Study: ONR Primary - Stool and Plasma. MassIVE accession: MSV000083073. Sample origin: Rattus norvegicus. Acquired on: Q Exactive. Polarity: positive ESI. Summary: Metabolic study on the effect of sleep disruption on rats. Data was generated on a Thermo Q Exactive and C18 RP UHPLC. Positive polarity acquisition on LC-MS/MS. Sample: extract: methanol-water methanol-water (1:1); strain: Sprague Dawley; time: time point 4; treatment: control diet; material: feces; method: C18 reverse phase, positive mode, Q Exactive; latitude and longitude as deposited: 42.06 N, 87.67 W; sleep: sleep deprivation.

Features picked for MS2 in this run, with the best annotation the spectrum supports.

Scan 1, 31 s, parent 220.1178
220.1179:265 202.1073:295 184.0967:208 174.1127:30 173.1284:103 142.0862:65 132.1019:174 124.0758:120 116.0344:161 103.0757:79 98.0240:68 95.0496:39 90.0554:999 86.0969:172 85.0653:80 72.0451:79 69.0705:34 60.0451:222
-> pantothenic acid, C9H17NO5, [M+H]+, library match (level 2). SMILES CC(C)(CO)C(O)C(=O)NCCC(=O)O Stereochemistry is not determined. Class: Organic oxygen compounds / Organooxygen compounds.
Annotated peaks: 220.1179 precursor; 202.1073 C9H16NO4+; 184.0967 C9H14NO3+; 174.1127 C8H16NO3+; 142.0862 C7H12NO2+; 124.0758 C7H10NO+; 116.0344 C4H6NO3+ from *C(=O)NCCC(=O)O; 103.0757 C5H11O2+ from *C(O)C(C)(C)CO; 98.0240 C4H4NO2+; 95.0496 C6H7O+; 90.0554 C3H8NO2+; 86.0969 C5H12N+; 85.0653 C5H9O+; 72.0451 C3H6NO+; 69.0705 C5H9+

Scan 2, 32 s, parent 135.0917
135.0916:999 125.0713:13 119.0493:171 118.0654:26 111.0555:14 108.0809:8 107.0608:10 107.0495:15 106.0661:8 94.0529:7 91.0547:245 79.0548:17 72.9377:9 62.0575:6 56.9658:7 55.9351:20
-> Composition C8H11N2+; not identified further. (p = 0.99).
Annotated peaks: 135.0916 precursor; 118.0654 C8H8N+; 91.0547 C7H7+; 79.0548 C6H7+

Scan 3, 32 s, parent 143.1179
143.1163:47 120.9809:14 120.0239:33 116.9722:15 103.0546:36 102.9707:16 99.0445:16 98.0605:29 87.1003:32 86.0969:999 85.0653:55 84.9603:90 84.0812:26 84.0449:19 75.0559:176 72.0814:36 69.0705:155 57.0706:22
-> Composition C7H15N2O+; not identified further. Likely class: Carboxylic acids and derivatives. (p = 1.00).
Annotated peaks: 143.1163 precursor; 86.0969 C5H12N+; 85.0653 C5H9O+; 75.0559 C2H7N2O+; 69.0705 C5H9+

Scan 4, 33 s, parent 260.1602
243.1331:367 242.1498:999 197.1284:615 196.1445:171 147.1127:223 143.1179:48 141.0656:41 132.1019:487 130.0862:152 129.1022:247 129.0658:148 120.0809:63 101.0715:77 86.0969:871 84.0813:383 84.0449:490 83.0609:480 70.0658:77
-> Ion C11H22N3O4+, likely [M+H]+ of C11H21N3O4; structure open. Likely class: Carboxylic acids and derivatives. (p = 0.97).
Annotated peaks: 242.1498 C11H20N3O3+; 197.1284 C10H17N2O2+; 196.1445 C10H18N3O+; 147.1127 C6H15N2O2+; 143.1179 C7H15N2O+; 141.0656 C6H9N2O2+; 132.1019 C6H14NO2+; 130.0862 C6H12NO2+; 129.1022 C6H13N2O+; 129.0658 C5H9N2O2+; 120.0809 C8H10N+; 101.0715 C4H9N2O+; 86.0969 C5H12N+; 84.0813 C5H10N+; 84.0449 C4H6NO+; 83.0609 C4H7N2+; 70.0658 C4H8N+
Candidates for C11H21N3O4 [M+H]+, with the chance of each: Gln-Ile, CCC(C)C(NC(=O)C(N)CCC(N)=O)C(=O)O, p=0.10; Gln-Leu, CC(C)CC(NC(=O)C(N)CCC(N)=O)C(=O)O, p=0.06; none of these, p=0.84

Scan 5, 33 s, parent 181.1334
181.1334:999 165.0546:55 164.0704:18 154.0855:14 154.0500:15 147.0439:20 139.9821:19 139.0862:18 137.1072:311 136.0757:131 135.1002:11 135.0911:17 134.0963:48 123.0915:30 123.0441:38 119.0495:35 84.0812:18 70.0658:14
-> Composition C10H17N2O+; not identified further. (p = 0.90).
Annotated peaks: 181.1334 precursor; 139.0862 C7H11N2O+; 137.1072 C8H13N2+; 136.0757 C8H10NO+; 135.0911 C8H11N2+; 134.0963 C9H12N+; 123.0915 C7H11N2+; 84.0812 C5H10N+; 70.0658 C4H8N+

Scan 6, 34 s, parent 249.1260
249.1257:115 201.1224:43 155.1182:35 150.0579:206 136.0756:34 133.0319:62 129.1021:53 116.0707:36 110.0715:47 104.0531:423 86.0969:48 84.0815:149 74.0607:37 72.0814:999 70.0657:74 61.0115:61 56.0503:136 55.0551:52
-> [M+H]+ of C10H20N2O3S; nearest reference CSCCC(NC(=O)C(N)C(C)C)C(=O)O, or a close isomer. Compound class: Organic acids and derivatives / Carboxylic acids and derivatives.
Annotated peaks: 249.1257 precursor; 155.1182 C8H15N2O+; 150.0579 C5H12NO2S+; 133.0319 C5H9O2S+; 104.0531 C4H10NS+; 86.0969 C5H12N+; 84.0815 C5H10N+; 72.0814 C4H10N+; 70.0657 C4H8N+; 56.0503 C3H6N+; 55.0551 C4H7+

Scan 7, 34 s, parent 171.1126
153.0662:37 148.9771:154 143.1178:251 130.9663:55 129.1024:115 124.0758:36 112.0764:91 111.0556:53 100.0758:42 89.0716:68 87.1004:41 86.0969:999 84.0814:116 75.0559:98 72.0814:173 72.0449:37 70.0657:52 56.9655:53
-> Composition C8H15N2O2+; not identified further. (p = 1.00).
Annotated peaks: 143.1178 C7H15N2O+; 129.1024 C6H13N2O+; 112.0764 C6H10NO+; 111.0556 C5H7N2O+; 100.0758 C5H10NO+; 89.0716 C3H9N2O+; 86.0969 C5H12N+; 84.0814 C5H10N+; 75.0559 C2H7N2O+; 72.0814 C4H10N+; 70.0657 C4H8N+

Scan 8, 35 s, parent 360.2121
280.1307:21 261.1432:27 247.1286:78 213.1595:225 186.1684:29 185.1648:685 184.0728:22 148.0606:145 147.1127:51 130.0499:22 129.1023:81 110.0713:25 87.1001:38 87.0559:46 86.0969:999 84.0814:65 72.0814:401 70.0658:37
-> Ion C16H30N3O6+, likely [M+H]+ of C16H29N3O6; structure open. Likely class: Polypeptides. (p = 0.97).
Annotated peaks: 247.1286 C10H19N2O5+; 213.1595 C11H21N2O2+; 185.1648 C10H21N2O+; 148.0606 C5H10NO4+; 147.1127 C6H15N2O2+; 129.1023 C6H13N2O+; 87.0559 C3H7N2O+; 86.0969 C5H12N+; 84.0814 C5H10N+; 72.0814 C4H10N+
Candidates for C16H29N3O6 [M+H]+, with the chance of each: Ile-Val-Glu, CCC(C)C(N)C(=O)NC(C(=O)NC(CCC(=O)O)C(=O)O)C(C)C, p=0.48; Leu-Val-Glu, CC(C)CC(N)C(=O)NC(C(=O)NC(CCC(=O)O)C(=O)O)C(C)C, p=0.06; Val-Ile-Glu, CCC(C)C(NC(=O)C(N)C(C)C)C(=O)NC(CCC(=O)O)C(=O)O, p=0.04; none of these, p=0.42

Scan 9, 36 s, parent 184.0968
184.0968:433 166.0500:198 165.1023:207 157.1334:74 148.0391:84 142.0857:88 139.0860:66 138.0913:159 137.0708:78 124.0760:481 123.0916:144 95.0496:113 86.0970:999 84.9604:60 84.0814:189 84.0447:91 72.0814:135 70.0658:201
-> Composition C9H14NO3+; not identified further. (p = 1.00).
Annotated peaks: 184.0968 precursor; 142.0857 C7H12NO2+; 138.0913 C8H12NO+; 124.0760 C7H10NO+; 95.0496 C6H7O+; 86.0970 C5H12N+; 84.0814 C5H10N+; 84.0447 C4H6NO+; 72.0814 C4H10N+; 70.0658 C4H8N+
Candidates for C9H13NO3 [M+H]+, with the chance of each: 2-[[(2E,4E)-hexa-2,4-dienoyl]amino]propanoic acid, CC=CC=CC(=O)NC(C)C(=O)O, p=0.13; none of these, p=0.87

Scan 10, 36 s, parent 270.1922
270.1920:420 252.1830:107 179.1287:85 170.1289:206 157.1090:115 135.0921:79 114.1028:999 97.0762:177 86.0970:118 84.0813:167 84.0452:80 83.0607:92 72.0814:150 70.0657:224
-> Tentative composition C12H24N5O2+. Likely class: Carboxylic acids and derivatives. (p = 0.79).
Annotated peaks: 270.1920 precursor; 252.1830 C12H22N5O+; 179.1287 C9H15N4+; 170.1289 C8H16N3O+; 157.1090 C6H13N4O+; 135.0921 C8H11N2+; 114.1028 C5H12N3+; 97.0762 C5H9N2+; 86.0970 C5H12N+; 84.0813 C5H10N+; 84.0452 C4H6NO+; 83.0607 C4H7N2+; 72.0814 C4H10N+; 70.0657 C4H8N+

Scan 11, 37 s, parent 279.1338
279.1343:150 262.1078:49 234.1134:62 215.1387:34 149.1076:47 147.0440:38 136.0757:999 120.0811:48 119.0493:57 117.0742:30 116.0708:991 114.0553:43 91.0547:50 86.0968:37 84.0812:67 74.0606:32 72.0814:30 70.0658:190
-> [M+H]+ of tyrosyl-proline (C14H18N2O4); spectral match. NC(Cc1ccc(O)cc1)C(=O)N1CCCC1C(=O)O No standard was run, so an isomer is possible. Class: Organic acids and derivatives > Carboxylic acids and derivatives.
Annotated peaks: 279.1343 precursor; 262.1078 C14H16NO4+; 234.1134 C13H16NO3+; 147.0440 C9H7O2+; 136.0757 C8H10NO+ tyrosine immonium; 120.0811 C8H10N+ phenylalanine immonium; 119.0493 C8H7O+; 116.0708 C5H10NO2+ from *N1CCCC1C(=O)O; 114.0553 C5H8NO2+ from *N1CCCC1C(=O)O; 91.0547 C7H7+ benzyl/tropylium; 86.0968 C5H12N+; 84.0812 C5H10N+; 72.0814 C4H10N+; 70.0658 C4H8N+ pyrrolinium (proline/pyrrolidine immonium)

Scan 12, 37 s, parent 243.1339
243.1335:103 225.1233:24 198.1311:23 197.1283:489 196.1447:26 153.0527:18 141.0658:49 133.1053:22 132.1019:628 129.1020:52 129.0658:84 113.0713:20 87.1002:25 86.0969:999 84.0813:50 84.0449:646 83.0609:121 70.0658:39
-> Composition C11H19N2O4+; not identified further. Likely class: Carboxylic acids and derivatives. (p = 1.00).
Annotated peaks: 243.1335 precursor; 197.1283 C10H17N2O2+; 141.0658 C6H9N2O2+; 132.1019 C6H14NO2+; 129.1020 C6H13N2O+; 129.0658 C5H9N2O2+; 86.0969 C5H12N+; 84.0813 C5H10N+; 84.0449 C4H6NO+; 83.0609 C4H7N2+

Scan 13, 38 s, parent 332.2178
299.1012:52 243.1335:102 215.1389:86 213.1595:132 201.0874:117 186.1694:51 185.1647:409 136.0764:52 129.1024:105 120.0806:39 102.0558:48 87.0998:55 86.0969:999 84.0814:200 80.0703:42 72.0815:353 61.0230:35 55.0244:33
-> Ion C15H30N3O5+, likely [M+H]+ of C15H29N3O5; structure open. (p = 0.96).
Annotated peaks: 243.1335 C11H19N2O4+; 215.1389 C10H19N2O3+; 213.1595 C11H21N2O2+; 201.0874 C8H13N2O4+; 185.1647 C10H21N2O+; 136.0764 C8H10NO+; 129.1024 C6H13N2O+; 102.0558 C4H8NO2+; 86.0969 C5H12N+; 84.0814 C5H10N+; 72.0815 C4H10N+
Candidates for C15H29N3O5 [M+H]+, with the chance of each: Leu-Val-Thr, CC(C)CC(N)C(=O)NC(C(=O)NC(C(=O)O)C(C)O)C(C)C, p=0.09; Ile-Val-Thr, CCC(C)C(N)C(=O)NC(C(=O)NC(C(=O)O)C(C)O)C(C)C, p=0.03; none of these, p=0.88

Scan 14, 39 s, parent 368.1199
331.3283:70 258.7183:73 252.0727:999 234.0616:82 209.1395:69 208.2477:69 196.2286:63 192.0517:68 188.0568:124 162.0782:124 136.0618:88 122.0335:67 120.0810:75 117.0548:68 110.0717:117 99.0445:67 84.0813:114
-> Ion C14H18N5O7+, likely [M+H]+ of C14H17N5O7; structure open. Likely class: Purine nucleosides. (p = 0.96).
Annotated peaks: 252.0727 C9H10N5O4+; 192.0517 C7H6N5O2+; 188.0568 C8H6N5O+; 162.0782 C7H8N5+; 136.0618 C5H6N5+; 120.0810 C8H10N+; 117.0548 C5H9O3+; 110.0717 C5H8N3+; 99.0445 C5H7O2+; 84.0813 C5H10N+
Candidates for C14H17N5O7 [M+H]+, with the chance of each: O=C(O)CC(Nc1ncnc2c1ncn2C1CC(O)C(CO)O1)C(=O)O (in silico), p=0.21; none of these, p=0.79

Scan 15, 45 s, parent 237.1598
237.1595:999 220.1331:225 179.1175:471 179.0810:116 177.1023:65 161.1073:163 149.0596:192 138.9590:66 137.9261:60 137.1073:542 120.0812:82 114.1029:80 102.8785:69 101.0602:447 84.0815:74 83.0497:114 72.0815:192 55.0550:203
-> Composition C13H21N2O2+; not identified further. (p = 1.00).
Annotated peaks: 237.1595 precursor; 220.1331 C13H18NO2+; 179.1175 C10H15N2O+; 179.0810 C9H11N2O2+; 177.1023 C10H13N2O+; 161.1073 C10H13N2+; 149.0596 C9H9O2+; 137.1073 C8H13N2+; 120.0812 C8H10N+; 101.0602 C5H9O2+; 84.0815 C5H10N+; 83.0497 C5H7O+; 72.0815 C4H10N+; 55.0550 C4H7+
Candidates for C13H20N2O2 [M+H]+, with the chance of each: N-(4-aminobutyl)-3-(4-hydroxyphenyl)propanimidic acid, NCCCCNC(=O)CCc1ccc(O)cc1, p=0.13; N-(4-aminobutyl)-3-(2-hydroxyphenyl)propanamide, NCCCCNC(=O)CCc1ccccc1O, p=0.11; methyl 4-[(4-aminobutylamino)methyl]benzoate, COC(=O)c1ccc(CNCCCCN)cc1, p=0.04; none of these, p=0.72

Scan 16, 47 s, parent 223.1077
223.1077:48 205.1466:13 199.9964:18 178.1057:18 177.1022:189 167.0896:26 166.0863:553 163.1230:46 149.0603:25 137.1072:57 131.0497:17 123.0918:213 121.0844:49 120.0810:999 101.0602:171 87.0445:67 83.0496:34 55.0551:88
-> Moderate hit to Glycyl-L-phenylalanine, NCC(=O)NC(Cc1ccccc1)C(=O)O; C11H14N2O3 as [M+H]+. The formula is firmer than the structure. Class: Organic acids and derivatives > Carboxylic acids and derivatives.
Annotated peaks: 223.1077 precursor; 177.1022 C10H13N2O+; 166.0863 C9H12NO2+; 149.0603 C9H9O2+; 131.0497 C9H7O+; 120.0810 C8H10N+

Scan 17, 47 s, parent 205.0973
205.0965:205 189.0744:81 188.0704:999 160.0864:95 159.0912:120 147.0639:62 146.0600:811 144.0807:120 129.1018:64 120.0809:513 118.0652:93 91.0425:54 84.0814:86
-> C11H12N2O2, [M+H]+: Tryptophan or an isomer (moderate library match). NC(Cc1c[nH]c2ccccc12)C(=O)O Alternative with the same formula: O=C(O)CNCc1c[nH]c2ccccc12. Belongs to Organoheterocyclic compounds > Indoles and derivatives.
Annotated peaks: 205.0965 precursor; 188.0704 C11H10NO2+; 159.0912 C10H11N2+; 146.0600 C9H8NO+; 144.0807 C10H10N+; 118.0652 C8H8N+

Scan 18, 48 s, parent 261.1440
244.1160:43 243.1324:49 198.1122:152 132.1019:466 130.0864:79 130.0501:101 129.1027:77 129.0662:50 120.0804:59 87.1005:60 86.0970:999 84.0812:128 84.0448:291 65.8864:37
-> Putatively gamma-Glutamylleucine (C11H20N2O5, [M+H]+): CC(C)CC(NC(=O)CCC(N)C(=O)O)C(=O)O Regioisomers cannot be ruled out by MS2. Compound class: Carboxylic acids and derivatives.
Annotated peaks: 198.1122 C10H16NO3+; 132.1019 C6H14NO2+; 130.0501 C5H8NO3+; 86.0970 C5H12N+; 84.0448 C4H6NO+

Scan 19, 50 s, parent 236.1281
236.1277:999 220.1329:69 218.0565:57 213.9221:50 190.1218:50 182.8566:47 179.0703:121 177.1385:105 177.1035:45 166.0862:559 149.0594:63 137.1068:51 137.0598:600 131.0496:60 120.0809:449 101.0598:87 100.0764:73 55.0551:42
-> Ion C13H18NO3+, likely [M+H]+ of C13H17NO3; structure open. (p = 0.77).
Annotated peaks: 236.1277 precursor; 179.0703 C10H11O3+; 166.0862 C9H12NO2+; 149.0594 C9H9O2+; 137.0598 C8H9O2+; 131.0496 C9H7O+; 120.0809 C8H10N+; 101.0598 C5H9O2+; 100.0764 C5H10NO+; 55.0551 C4H7+
Candidates for C13H17NO3 [M+H]+, with the chance of each: COc1cc(CCC(=O)NC2CC2)ccc1O (in silico), p=0.12; none of these, p=0.88

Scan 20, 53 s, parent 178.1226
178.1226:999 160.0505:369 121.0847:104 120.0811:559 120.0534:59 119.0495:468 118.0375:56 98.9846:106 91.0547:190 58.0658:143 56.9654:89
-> Composition C11H16NO+; not identified further. (p = 1.00).
Annotated peaks: 178.1226 precursor; 120.0811 C8H10N+; 119.0495 C8H7O+; 91.0547 C7H7+; 58.0658 C3H8N+
Candidates for C11H16NO [M]+, with the chance of each: (2-formylphenyl)methyl-trimethylazanium, C[N+](C)(C)Cc1ccccc1C=O, p=0.38; trimethyl(phenacyl)azanium, C[N+](C)(C)CC(=O)c1ccccc1, p=0.17; (3-formylphenyl)methyl-trimethylazanium, C[N+](C)(C)Cc1cccc(C=O)c1, p=0.05; (4-formylphenyl)methyl-trimethylazanium, C[N+](C)(C)Cc1ccc(C=O)cc1, p=0.05; trimethyl-(4-methylbenzoyl)azanium, Cc1ccc(C(=O)[N+](C)(C)C)cc1, p=0.04; none of these, p=0.31

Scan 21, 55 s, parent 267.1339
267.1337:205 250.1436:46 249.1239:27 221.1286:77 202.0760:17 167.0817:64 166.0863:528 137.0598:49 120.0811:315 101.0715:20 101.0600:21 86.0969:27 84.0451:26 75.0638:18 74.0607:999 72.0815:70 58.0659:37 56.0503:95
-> Neutral formula C13H18N2O4 ([M+H]+); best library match H-Thr-Phe-OH, SMILES CC(O)C(N)C(=O)NC(Cc1ccccc1)C(=O)O. Class: Carboxylic acids and derivatives.
Annotated peaks: 267.1337 precursor; 249.1239 C13H17N2O3+; 221.1286 C12H17N2O2+; 166.0863 C9H12NO2+ from *NC(Cc1ccccc1)C(=O)O; 137.0598 C8H9O2+; 120.0811 C8H10N+ phenylalanine immonium; 101.0715 C4H9N2O+; 86.0969 C5H12N+; 84.0451 C4H6NO+; 74.0607 C3H8NO+; 72.0815 C4H10N+; 58.0659 C3H8N+; 56.0503 C3H6N+

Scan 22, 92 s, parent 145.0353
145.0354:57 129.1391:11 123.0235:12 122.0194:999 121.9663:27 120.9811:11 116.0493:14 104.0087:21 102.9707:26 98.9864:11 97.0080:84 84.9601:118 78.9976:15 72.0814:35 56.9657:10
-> Unknown.

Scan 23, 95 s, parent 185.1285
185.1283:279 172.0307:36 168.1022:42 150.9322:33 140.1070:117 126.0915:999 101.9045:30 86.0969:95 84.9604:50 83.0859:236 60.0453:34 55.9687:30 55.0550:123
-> Composition C9H17N2O2+; not identified further. (p = 0.94).
Annotated peaks: 185.1283 precursor; 168.1022 C9H14NO2+; 140.1070 C8H14NO+; 126.0915 C7H12NO+; 86.0969 C5H12N+; 83.0859 C6H11+; 55.0550 C4H7+

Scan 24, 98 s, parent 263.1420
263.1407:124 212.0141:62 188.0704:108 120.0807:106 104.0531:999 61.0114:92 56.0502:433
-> Ion C11H23N2O3S+, likely [M+H]+ of C11H22N2O3S; structure open. Likely class: Carboxylic acids and derivatives. (p = 0.96).
Annotated peaks: 263.1407 precursor; 120.0807 C8H10N+; 104.0531 C4H10NS+; 61.0114 C2H5S+; 56.0502 C3H6N+
Candidates for C11H22N2O3S [M+H]+, with the chance of each: methionylisoleucine, CCC(C)C(NC(=O)C(N)CCSC)C(=O)O, p=0.30; Met-Leu, CSCCC(N)C(=O)NC(CC(C)C)C(=O)O, p=0.17; none of these, p=0.53

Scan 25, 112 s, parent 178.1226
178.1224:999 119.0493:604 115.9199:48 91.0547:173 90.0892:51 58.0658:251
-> Composition C11H16NO+; not identified further. Likely class: Benzene and substituted derivatives. (p = 1.00).
Annotated peaks: 178.1224 precursor; 119.0493 C8H7O+; 91.0547 C7H7+; 58.0658 C3H8N+
Candidates for C11H16NO [M]+, with the chance of each: (3-formylphenyl)methyl-trimethylazanium, C[N+](C)(C)Cc1cccc(C=O)c1, p=0.34; (2-formylphenyl)methyl-trimethylazanium, C[N+](C)(C)Cc1ccccc1C=O, p=0.27; trimethyl(phenacyl)azanium, C[N+](C)(C)CC(=O)c1ccccc1, p=0.16; (4-formylphenyl)methyl-trimethylazanium, C[N+](C)(C)Cc1ccc(C=O)cc1, p=0.04; none of these, p=0.19

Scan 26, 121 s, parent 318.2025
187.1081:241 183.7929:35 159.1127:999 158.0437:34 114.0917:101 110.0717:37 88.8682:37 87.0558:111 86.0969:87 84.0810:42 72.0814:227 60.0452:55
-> Ion C14H28N3O5+, likely [M+H]+ of C14H27N3O5; structure open. Likely class: Carboxylic acids and derivatives. (p = 1.00).
Annotated peaks: 187.1081 C8H15N2O3+; 159.1127 C7H15N2O2+; 114.0917 C6H12NO+; 87.0558 C3H7N2O+; 86.0969 C5H12N+; 84.0810 C5H10N+; 72.0814 C4H10N+; 60.0452 C2H6NO+
Candidates for C14H27N3O5 [M+H]+, with the chance of each: Ser-Val-Leu, CC(C)CC(NC(=O)C(NC(=O)C(N)CO)C(C)C)C(=O)O, p=0.15; Ser-Val-Ile, CCC(C)C(NC(=O)C(NC(=O)C(N)CO)C(C)C)C(=O)O, p=0.12; none of these, p=0.73

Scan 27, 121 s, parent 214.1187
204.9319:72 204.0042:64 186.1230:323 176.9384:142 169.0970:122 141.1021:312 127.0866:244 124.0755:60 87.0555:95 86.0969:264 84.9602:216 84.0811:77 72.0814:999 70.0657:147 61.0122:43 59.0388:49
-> Composition C9H16N3O3+; not identified further. Likely class: Carboxylic acids and derivatives. (p = 0.92).
Annotated peaks: 186.1230 C8H16N3O2+; 169.0970 C8H13N2O2+; 141.1021 C7H13N2O+; 127.0866 C6H11N2O+; 124.0755 C7H10NO+; 87.0555 C3H7N2O+; 86.0969 C5H12N+; 84.0811 C5H10N+; 72.0814 C4H10N+; 70.0657 C4H8N+
Candidates, with the chance of each: Asn-Val, CC(C)C(NC(=O)C(N)CC(N)=O)C(=O)O as [M+H-H2O]+, p=0.14; 2-[(2S,5S)-3,6-dioxo-5-propan-2-ylpiperazin-2-yl]acetamide, CC(C)C1NC(=O)C(CC(N)=O)NC1=O as [M+H]+ (in silico), p=0.07; none of these, p=0.79

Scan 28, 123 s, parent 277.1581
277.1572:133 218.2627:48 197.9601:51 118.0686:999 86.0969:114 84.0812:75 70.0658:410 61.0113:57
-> Ion C12H25N2O3S+, likely [M+H]+ of C12H24N2O3S; structure open. Likely class: Carboxylic acids and derivatives. (p = 0.99).
Annotated peaks: 277.1572 precursor; 118.0686 C5H12NS+; 86.0969 C5H12N+; 84.0812 C5H10N+; 70.0658 C4H8N+; 61.0113 C2H5S+

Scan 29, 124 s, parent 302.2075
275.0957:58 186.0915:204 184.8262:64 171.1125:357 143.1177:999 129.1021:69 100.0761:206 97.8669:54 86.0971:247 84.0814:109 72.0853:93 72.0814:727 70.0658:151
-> Ion C14H28N3O4+, likely [M+H]+ of C14H27N3O4; structure open. (p = 0.96).
Annotated peaks: 171.1125 C8H15N2O2+; 143.1177 C7H15N2O+; 129.1021 C6H13N2O+; 100.0761 C5H10NO+; 86.0971 C5H12N+; 84.0814 C5H10N+; 72.0814 C4H10N+; 70.0658 C4H8N+
Candidates for C14H27N3O4 [M+H]+, with the chance of each: Ala-Val-Ile, CCC(C)C(NC(=O)C(NC(=O)C(C)N)C(C)C)C(=O)O, p=0.17; Ala-Val-Leu, CC(C)CC(NC(=O)C(NC(=O)C(C)N)C(C)C)C(=O)O, p=0.12; none of these, p=0.71
